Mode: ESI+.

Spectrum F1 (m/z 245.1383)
DOMINANT (above 20% of base peak): m/z 83.086 [C6H11+]	97.102 [C7H13+]	107.086 [C8H11+]	125.096 [C8H13O+]	171.101 [C9H15O3+ (C3H6O2 lost)]	189.112 [C9H17O4+ (C3H4O lost)]	227.128 [C12H19O4+ (H2O lost)]	245.138 [C12H21O5+ (precursor)]
INTERMEDIATE (5-20%): m/z 79.055 [C6H7+]	81.070 [C6H9+]	93.070 [C7H9+]	98.105	109.101 [C8H13+]	126.099	135.080 [C9H11O+]	143.107 [C8H15O2+]	153.091 [C9H13O2+ (C3H8O3 lost)]	190.115	198.185	199.189	228.131
MINOR (below 5%): m/z 83.050	86.097	108.089	111.081	117.070	130.123	141.091	172.105
Interpretation: The ion is C12H21O5+. (p = 0.99). tR 161 s.

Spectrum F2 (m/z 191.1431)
DOMINANT (above 20% of base peak): m/z 105.070 [C8H9+ (C5H10O lost)]	107.086 [C8H11+ (C5H8O lost)]	131.086 [C10H11+ (C3H8O lost)]	133.101 [C10H13+ (C3H6O lost)]	135.080 [C9H11O+ (C4H8 lost)]	161.060	173.132 [C13H17+ (H2O lost)]	191.143 [C13H19O+ (precursor)]
INTERMEDIATE (5-20%): m/z 81.070 [C6H9+]	91.055 [C7H7+]	93.070 [C7H9+ (C6H10O lost)]	95.050 [C6H7O+ (C7H12 lost)]	95.086 [C7H11+ (C6H8O lost)]	109.065 [C7H9O+ (C6H10 lost)]	109.101 [C8H13+ (C5H6O lost)]	119.086 [C9H11+ (C4H8O lost)]	121.065 [C8H9O+ (C5H10 lost)]	121.101 [C9H13+ (C4H6O lost)]	133.065 [C9H9O+ (C4H10 lost)]	134.104	135.117 [C10H15+ (C3H4O lost)]	137.096 [C9H13O+ (C4H6 lost)]	145.101 [C11H13+ (C2H6O lost)]	147.117 [C11H15+ (C2H4O lost)]	149.096 [C10H13O+ (C3H6 lost)]	149.132 [C11H17+ (C2H2O lost)]	158.109	174.136	175.112 [C12H15O+ (CH4 lost)]
MINOR (below 5%): m/z 79.055 [C6H7+]	97.065 [C6H9O+ (C7H10 lost)]	123.081 [C8H11O+ (C5H8 lost)]	147.080 [C10H11O+ (C3H8 lost)]	163.112	163.148 [C12H19+ (CO lost)]	175.148
Interpretation: The ion is C13H19O+. (p = 1.00). tR 153 s.

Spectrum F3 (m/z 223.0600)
DOMINANT (above 20% of base peak): m/z 223.060 [C11H11O5+ (precursor)]
INTERMEDIATE (5-20%): m/z 99.044 [C5H7O2+]	107.049 [C7H7O+]	163.039 [C9H7O3+ (C2H4O2 lost)]	190.026 [C10H6O4+•]	207.138	208.036 [C10H8O5+•]
MINOR (below 5%): m/z 93.070 [C7H9+]	95.050 [C6H7O+]	95.086	107.086 [C8H11+]	109.065 [C7H9O+]	111.081	119.086	121.101	123.081 [C8H11O+ (C3O4 lost)]	125.096	135.044 [C8H7O2+ (C3H4O3 lost)]	135.081 [C9H11O+ (C2O4 lost)]	137.060 [C8H9O2+ (C3H2O3 lost)]	137.096	145.101	147.080	149.096	161.096	162.031 [C9H6O3+•]	163.112	165.091	179.107	189.091	189.127	191.034 [C10H7O4+ (CH4O lost)]	195.065 [C10H11O4+ (CO lost)]	205.122	207.029 [C10H7O5+ (CH4 lost)]	207.102
Interpretation: The ion is C11H11O5+. (p = 0.99). tR 153 s.

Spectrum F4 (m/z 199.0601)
DOMINANT (above 20% of base peak): m/z 95.050 [C6H7O+]	140.047 [C7H8O3+•]	155.070 [C8H11O3+ (CO2 lost)]
INTERMEDIATE (5-20%): m/z 123.044 [C7H7O2+ (C2H4O3 lost)]	141.050	181.049 [C9H9O4+ (H2O lost)]
MINOR (below 5%): m/z 125.023 [C6H5O3+ (C3H6O2 lost)]	156.074	167.034 [C8H7O4+ (CH4O lost)]	199.060 [C9H11O5+ (precursor)]
Interpretation: [M+H]+, C9H10O5, COc1cc(C(=O)O)cc(OC)c1O, Syringic acid [level 2]. tR 152 s.

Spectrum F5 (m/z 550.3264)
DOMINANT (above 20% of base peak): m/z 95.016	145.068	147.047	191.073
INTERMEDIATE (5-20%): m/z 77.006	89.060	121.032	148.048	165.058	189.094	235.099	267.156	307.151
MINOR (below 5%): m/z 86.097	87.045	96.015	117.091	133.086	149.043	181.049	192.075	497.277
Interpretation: Not annotated. tR 155 s.

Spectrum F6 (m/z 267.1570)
DOMINANT (above 20% of base peak): m/z 267.156 [C13H24NaO4+ (precursor)]
INTERMEDIATE (5-20%): m/z 99.044 [C5H7O2+]	249.112
MINOR (below 5%): m/z 81.070 [C6H9+]	83.050 [C5H7O+]	93.070 [C7H9+]	95.050 [C6H7O+]	97.065 [C6H9O+]	99.081 [C6H11O+]	101.060 [C5H9O2+]	105.070 [C8H9+]	107.086 [C8H11+]	109.065 [C7H9O+]	111.081 [C7H11O+]	121.101 [C9H13+]	123.081 [C8H11O+]	127.075 [C7H11O2+]	131.086 [C10H11+]	133.101 [C10H13+]	135.080 [C9H11O+]	145.101 [C11H13+]	149.096 [C10H13O+]	153.091 [C9H13O2+]	159.080	161.096 [C11H13O+]	167.107 [C10H15O2+]	171.117 [C13H15+ (H9NaO4 lost)]	173.096	187.075	189.127 [C13H17O+ (H7NaO3 lost)]	191.107	209.117	213.127	231.137	249.147 [C13H22NaO3+ (H2O lost)]	250.115
Interpretation: C13H24NaO4+; most likely C13H24O4 as [M+Na]+. No structure assigned. This ion alone may not settle the call. (p = 0.92). tR 153 s.

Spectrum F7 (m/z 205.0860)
DOMINANT (above 20% of base peak): m/z 117.070 [C9H9+ (C3H4O3 lost)]	145.065 [C10H9O+ (C2H4O2 lost)]	173.060 [C11H9O2+ (CH4O lost)]	190.062 [C11H10O3+•]	205.086 [C12H13O3+ (precursor)]
INTERMEDIATE (5-20%): m/z 109.065 [C7H9O+ (C5H4O2 lost)]	115.054 [C9H7+ (C3H6O3 lost)]	146.068	149.096	155.060	161.060 [C10H9O2+ (C2H4O lost)]	163.112	174.063
MINOR (below 5%): m/z 91.055 [C7H7+]	93.070 [C7H9+]	103.055 [C8H7+]	105.070 [C8H9+]	107.086 [C8H11+ (C4H2O3 lost)]	118.073	119.086 [C9H11+ (C3H2O3 lost)]	121.065 [C8H9O+ (C4H4O2 lost)]	121.101 [C9H13+ (C3O3 lost)]	123.081	131.086 [C10H11+ (C2H2O3 lost)]	133.101 [C10H13+ (C2O3 lost)]	145.101	147.044 [C9H7O2+ (C3H6O lost)]	147.080 [C10H11O+ (C2H2O2 lost)]	147.117	159.117	161.096	163.075	189.127	191.066
Interpretation: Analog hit: Sinapyl alcohol | COc1cc(C=CCO)cc(OC)c1O | [M+H-H2O]+ | delta +12.0000 | +C. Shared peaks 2, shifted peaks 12. That gives C12H13O3+. The link is tentative. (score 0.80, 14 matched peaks). tR 163 s.

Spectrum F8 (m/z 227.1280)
DOMINANT (above 20% of base peak): m/z 97.102 [C7H13+]	109.101 [C8H13+]	125.096 [C8H13O+]	189.112 [C9H17O4+ (C3H2 lost)]	227.128 [C12H19O4+ (precursor)]
INTERMEDIATE (5-20%): m/z 79.055 [C6H7+]	81.070 [C6H9+]	83.086 [C6H11+]	93.070 [C7H9+]	95.086 [C7H11+]	99.044 [C5H7O2+]	101.060 [C5H9O2+]	107.086 [C8H11+]	121.101 [C9H13+]	123.081 [C8H11O+]	126.099	127.112 [C8H15O+]	133.101 [C10H13+ (C2H6O4 lost)]	135.080 [C9H11O+ (C3H8O3 lost)]	151.112 [C10H15O+ (C2H4O3 lost)]	153.091 [C9H13O2+ (C3H6O2 lost)]	171.101 [C9H15O3+ (C3H4O lost)]	173.132	191.106 [C12H15O2+ (2 H2O lost)]	191.143	209.154
MINOR (below 5%): m/z 83.050 [C5H7O+]	85.065 [C5H9O+]	99.081 [C6H11O+]	105.070 [C8H9+]	109.065 [C7H9O+]	111.081 [C7H11O+]	119.086 [C9H11+]	149.096 [C10H13O+ (C2H6O3 lost)]	149.133 [C11H17+ (CH2O4 lost)]	163.112 [C11H15O+ (CH2O2 + H2O lost)]
Interpretation: The ion is C12H19O4+. (p = 0.99). tR 159 s.

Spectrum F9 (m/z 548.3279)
DOMINANT (above 20% of base peak): m/z 89.060 [C4H9O2+]	133.086 [C6H13O3+]	177.112 [C8H17O4+]
INTERMEDIATE (5-20%): m/z 87.045 [C4H7O2+]	117.055 [C5H9O3+]	205.107 [C9H17O5+]	503.306 [C22H47O12+ (CH3NO lost)]
MINOR (below 5%): m/z 90.063	117.091	131.070	134.089	161.081	178.115	221.138	249.133	531.302 [C23H47O13+ (NH3 lost)]	548.323 [C23H50NO13+ (precursor)]
Interpretation: C23H50NO13+; most likely C23H46O13 as [M+NH4]+. No structure assigned. (p = 0.99). tR 158 s.
Chance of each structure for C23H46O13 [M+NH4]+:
  O=C(O)CCOCCOCCOCCOCCOCCOCCOCCOCCOCCOCCO: 0.20
  COC(=O)COCCOCCOCCOCCOCCOCCOCCOCCOCCOCCO: 0.12
  O=COCCOCCOCCOCCOCCOCCOCCOCCOCCOCCOCCO (in silico): 0.11
  not listed: 0.57

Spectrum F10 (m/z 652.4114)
DOMINANT (above 20% of base peak): m/z 89.060 [C4H9O2+]	133.086 [C6H13O3+]	177.112 [C8H17O4+]
INTERMEDIATE (5-20%): m/z 87.045 [C4H7O2+]	131.070 [C6H11O3+]	134.089
MINOR (below 5%): m/z 90.063	117.091 [C6H13O2+]	175.096 [C8H15O4+]	221.138 [C10H21O5+]	635.385
Interpretation: C28H58O15, [M+NH4]+: HO-PEG14-OH or an isomer (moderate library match). OCCOCCOCCOCCOCCOCCOCCOCCOCCOCCOCCOCCOCCOCCO. tR 154 s.

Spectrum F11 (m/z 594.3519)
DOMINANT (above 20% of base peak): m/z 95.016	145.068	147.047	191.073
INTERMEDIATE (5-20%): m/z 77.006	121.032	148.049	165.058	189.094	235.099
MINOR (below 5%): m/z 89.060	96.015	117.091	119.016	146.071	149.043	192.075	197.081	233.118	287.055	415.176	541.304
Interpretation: No confident match or formula. tR 157 s.

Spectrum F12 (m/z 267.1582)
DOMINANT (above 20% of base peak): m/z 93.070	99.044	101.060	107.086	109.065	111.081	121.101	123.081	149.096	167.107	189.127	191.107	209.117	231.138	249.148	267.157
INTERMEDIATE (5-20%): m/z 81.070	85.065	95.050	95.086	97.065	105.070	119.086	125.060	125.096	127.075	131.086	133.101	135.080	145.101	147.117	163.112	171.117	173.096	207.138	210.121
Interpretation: No confident match or formula. tR 160 s.

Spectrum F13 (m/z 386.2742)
DOMINANT (above 20% of base peak): m/z 89.060 [C4H9O2+]	133.086 [C6H13O3+]	177.112 [C8H17O4+]
INTERMEDIATE (5-20%): m/z 87.045 [C4H7O2+]	131.070 [C6H11O3+]	137.060 [C8H9O2+]	235.154	369.249 [C17H37O8+ (NH3 lost)]
MINOR (below 5%): m/z 81.070	85.066	86.097	90.064	93.071	95.051	95.087	97.065	99.045	101.060	107.086	109.066	119.087	121.103	123.081 [C8H11O+]	125.096	133.065	137.096	149.096	151.075	153.093	161.096	163.075	165.091	167.109	178.115	183.104	195.126
Interpretation: C17H40NO8+; most likely C17H36O8 as [M+NH4]+. No structure assigned. (p = 0.95). tR 157 s.
Chance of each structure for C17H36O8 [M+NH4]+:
  CC(O)COC(C)COC(C)COCCOCCOCCOCCO (in silico): 0.07
  CC(CO)OCC(C)OCC(C)OCCOCCOCCOCCO (in silico): 0.06
  not listed: 0.87

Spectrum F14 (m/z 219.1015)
DOMINANT (above 20% of base peak): m/z 159.081 [C11H11O+ (C2H4O2 lost)]	174.068 [C11H10O2+•]	189.091 [C12H13O2+ (CH2O lost)]	201.091 [C13H13O2+ (H2O lost)]	219.101 [C13H15O3+ (precursor)]
INTERMEDIATE (5-20%): m/z 95.086 [C7H11+]	119.086 [C9H11+]	129.070 [C10H9+ (C3H6O3 lost)]	131.086 [C10H11+ (C3H4O3 lost)]	133.101 [C10H13+ (C3H2O3 lost)]	135.080 [C9H11O+ (C4H4O2 lost)]	139.112	141.070 [C11H9+ (C2H6O3 lost)]	157.065 [C11H9O+ (C2H6O2 lost)]	158.073	159.116	161.096 [C11H13O+ (C2H2O2 lost)]	163.075 [C10H11O2+ (C3H4O lost)]	169.064 [C12H9O+ (CH6O2 lost)]	175.075 [C11H11O2+ (C2H4O lost)]	177.091 [C11H13O2+ (C2H2O lost)]	185.117	186.068 [C12H10O2+•]	190.094	191.107 [C12H15O2+ (CO lost)]
MINOR (below 5%): m/z 81.070 [C6H9+]	93.070 [C7H9+]	95.050 [C6H7O+]	105.070 [C8H9+]	107.086 [C8H11+]	109.101	137.060 [C8H9O2+ (C5H6O lost)]	145.101 [C11H13+ (C2H2O3 lost)]	170.072	173.117	202.095
Interpretation: The ion is C13H15O3+. (p = 1.00). tR 156 s.

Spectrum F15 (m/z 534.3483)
DOMINANT (above 20% of base peak): m/z 89.060 [C4H9O2+]	103.076 [C5H11O2+]	133.086 [C6H13O3+]	147.102 [C7H15O3+]
INTERMEDIATE (5-20%): m/z 87.045 [C4H7O2+]	104.079	177.112 [C8H17O4+]	517.321 [C23H49O12+ (NH3 lost)]
MINOR (below 5%): m/z 90.064	109.101	117.091 [C6H13O2+]	131.070 [C6H11O3+]	134.089	135.117	148.105	193.159	211.169	221.138 [C10H21O5+]	447.347	518.325	534.348 [C23H52NO12+ (precursor)]
Interpretation: Level 3: related to the [M+NH4]+ ion of dodecaethylene glycol, OCCOCCOCCOCCOCCOCCOCCOCCOCCOCCOCCOCCO, with -CH2O (-30.0106 Da). 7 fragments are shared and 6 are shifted. So [M+NH4]+ of C23H48O12. The link is tentative. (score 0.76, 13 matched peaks). tR 156 s.

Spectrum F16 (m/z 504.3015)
DOMINANT (above 20% of base peak): m/z 89.060 [C4H9O2+]	133.086 [C6H13O3+]	177.112 [C8H17O4+]
INTERMEDIATE (5-20%): m/z 87.045 [C4H7O2+]	205.107 [C9H17O5+]	459.279 [C20H43O11+ (CH3NO lost)]	487.274 [C21H43O12+ (NH3 lost)]
MINOR (below 5%): m/z 90.063	117.055 [C5H9O3+]	131.070	134.089	161.081	178.115	181.049	221.138 [C10H21O5+]	460.283
Interpretation: C21H46NO12+; most likely C21H42O12 as [M+NH4]+. No structure assigned. Likely class: Carboxylic acids and derivatives. (p = 0.98). tR 153 s.
Chance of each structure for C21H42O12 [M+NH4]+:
  O=C(O)CCOCCOCCOCCOCCOCCOCCOCCOCCOCCO: 0.15
  COC(=O)COCCOCCOCCOCCOCCOCCOCCOCCOCCO: 0.07
  not listed: 0.78

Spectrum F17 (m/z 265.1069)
DOMINANT (above 20% of base peak): m/z 145.065 [C10H9O+]	173.060 [C11H9O2+ (C3H8O3 lost)]	190.062 [C11H10O3+•]	205.086 [C12H13O3+ (C2H4O2 lost)]	209.117 [C12H17O3+ (C2O2 lost)]	217.086 [C13H13O3+ (CH4O2 lost)]
INTERMEDIATE (5-20%): m/z 99.044 [C5H7O2+]	117.070 [C9H9+]	146.068	149.096 [C10H13O+]	167.106 [C10H15O2+ (C4H2O3 lost)]	174.063	191.106 [C12H15O2+ (C2H2O3 lost)]	203.070 [C12H11O3+ (C2H6O2 lost)]	206.089	218.089	235.096 [C13H15O4+ (CH2O lost)]	249.148
MINOR (below 5%): m/z 101.060	107.086	115.054	121.101 [C9H13+]	123.081 [C8H11O+]	125.060	131.085	147.080	155.060	163.112	167.070	175.076	187.075	189.127	191.066	204.074	207.138	231.138
Interpretation: The ion is C14H17O5+. (p = 1.00). tR 162 s.

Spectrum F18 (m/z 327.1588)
DOMINANT (above 20% of base peak): m/z 133.065 [C9H9O+]	137.060 [C8H9O2+]	163.075 [C10H11O2+]
INTERMEDIATE (5-20%): m/z 103.055 [C8H7+]	121.065 [C8H9O+]	131.049 [C9H7O+]	135.080 [C9H11O+]	138.063	145.065 [C10H9O+]	151.075 [C9H11O2+]	164.079	263.106 [C18H15O2+ (C2H8O2 lost)]	295.133 [C19H19O3+ (CH4O lost)]	327.158 [C20H23O4+ (precursor)]
MINOR (below 5%): m/z 105.070	109.065	123.080	134.068	147.080	149.060	157.065	175.075	177.091	189.091	203.107	235.112	296.136
Interpretation: The ion is C20H23O4+. (p = 1.00). tR 158 s.

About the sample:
Listed for the study as a whole: Homo sapiens, environmental samples
MS platform: Orbitrap (Q-Exactive)
Preparation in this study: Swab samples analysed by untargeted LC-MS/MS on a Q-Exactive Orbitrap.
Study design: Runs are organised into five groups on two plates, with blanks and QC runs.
Material: swab
